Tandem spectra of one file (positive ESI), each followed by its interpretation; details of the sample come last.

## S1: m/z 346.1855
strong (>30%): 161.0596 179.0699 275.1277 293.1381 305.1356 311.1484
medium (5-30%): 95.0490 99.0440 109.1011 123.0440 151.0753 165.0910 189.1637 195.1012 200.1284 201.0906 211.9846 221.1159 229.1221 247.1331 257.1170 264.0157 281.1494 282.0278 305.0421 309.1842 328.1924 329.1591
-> Likely formula C16H24O7 ([M+NH4]+, ion C16H28NO7+). (p = 0.98). Observed at 2.6 min.
Peak formulas, by exact mass: 95.0490 = C6H7O+ | 99.0440 = C5H7O2+ | 109.1011 = C8H13+ | 123.0440 = C7H7O2+ | 151.0753 = C9H11O2+ | 161.0596 = C10H9O2+ | 165.0910 = C10H13O2+ | 179.0699 = C10H11O3+ | 189.1637 = C14H21+ | 195.1012 = C11H15O3+ | 200.1284 = C10H18NO3+ | 201.0906 = C13H13O2+ | 229.1221 = C15H17O2+ | 247.1331 = C15H19O3+ | 257.1170 = C16H17O3+ | 275.1277 = C16H19O4+ | 293.1381 = C16H21O5+ | 311.1484 = C16H23O6+ | 329.1591 = C16H25O7+

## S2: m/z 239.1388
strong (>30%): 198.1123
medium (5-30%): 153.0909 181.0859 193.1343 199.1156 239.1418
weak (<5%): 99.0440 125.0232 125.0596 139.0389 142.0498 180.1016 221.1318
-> Ion formula probably C12H19N2O3+. (p = 0.87). Observed at 2.7 min.
Peak formulas, by exact mass: 142.0498 = C6H8NO3+ | 153.0909 = C9H13O2+ | 181.0859 = C10H13O3+ | 193.1343 = C11H17N2O+ | 198.1123 = C10H16NO3+

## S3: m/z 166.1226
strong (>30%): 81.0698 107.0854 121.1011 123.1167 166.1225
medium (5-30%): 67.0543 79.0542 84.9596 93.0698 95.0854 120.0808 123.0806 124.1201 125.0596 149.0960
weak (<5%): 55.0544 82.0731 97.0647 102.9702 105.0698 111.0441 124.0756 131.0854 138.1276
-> Ion formula C10H16NO+; adduct and structure open. (p = 0.99). Observed at 2.8 min.
Peak formulas, by exact mass: 67.0543 = C5H7+ | 79.0542 = C6H7+ | 81.0698 = C6H9+ | 93.0698 = C7H9+ | 95.0854 = C7H11+ | 107.0854 = C8H11+ | 120.0808 = C8H10N+ | 123.0806 = C8H11O+ | 123.1167 = C9H15+ | 138.1276 = C9H16N+ | 149.0960 = C10H13O+ | 166.1225 = C10H16NO+ precursor

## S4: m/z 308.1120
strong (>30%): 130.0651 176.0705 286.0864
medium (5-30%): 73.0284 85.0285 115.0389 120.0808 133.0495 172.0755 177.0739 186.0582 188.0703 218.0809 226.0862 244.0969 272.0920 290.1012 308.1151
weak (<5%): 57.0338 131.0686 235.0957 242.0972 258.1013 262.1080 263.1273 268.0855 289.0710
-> Likely formula C15H17NO6 ([M+H]+, ion C15H18NO6+). (p = 0.98). Observed at 2.8 min.
Peak formulas, by exact mass: 57.0338 = C3H5O+ | 73.0284 = C3H5O2+ | 85.0285 = C4H5O2+ | 115.0389 = C5H7O3+ | 120.0808 = C8H10N+ | 130.0651 = C9H8N+ | 133.0495 = C5H9O4+ | 172.0755 = C11H10NO+ | 176.0705 = C10H10NO2+ | 188.0703 = C11H10NO2+ | 218.0809 = C12H12NO3+ | 226.0862 = C14H12NO2+ | 244.0969 = C14H14NO3+ | 272.0920 = C15H14NO4+ | 290.1012 = C15H16NO5+ | 308.1151 = C15H18NO6+ precursor

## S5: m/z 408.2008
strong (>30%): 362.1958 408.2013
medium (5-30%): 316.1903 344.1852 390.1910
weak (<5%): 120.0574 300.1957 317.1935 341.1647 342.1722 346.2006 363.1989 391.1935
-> Formula C21H29NO7 ([M+H]+), rings plus double bonds: 8. No structure assigned. Observed at 2.8 min.
Peak formulas, by exact mass: 316.1903 = C19H26NO3+ | 344.1852 = C20H26NO4+ | 362.1958 = C20H28NO5+ | 390.1910 = C21H28NO6+ | 408.2013 = C21H30NO7+ precursor

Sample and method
Species: Alternaria
Mass spectrometer: Q Exactive
Method: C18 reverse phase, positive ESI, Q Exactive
Material: fungal culture extract
Time: 3 weeks
Extract: ethyl acetate
Data set: Chemical and Genetic Fungal Diversity
Keywords: LCMS, ALTERNARIA
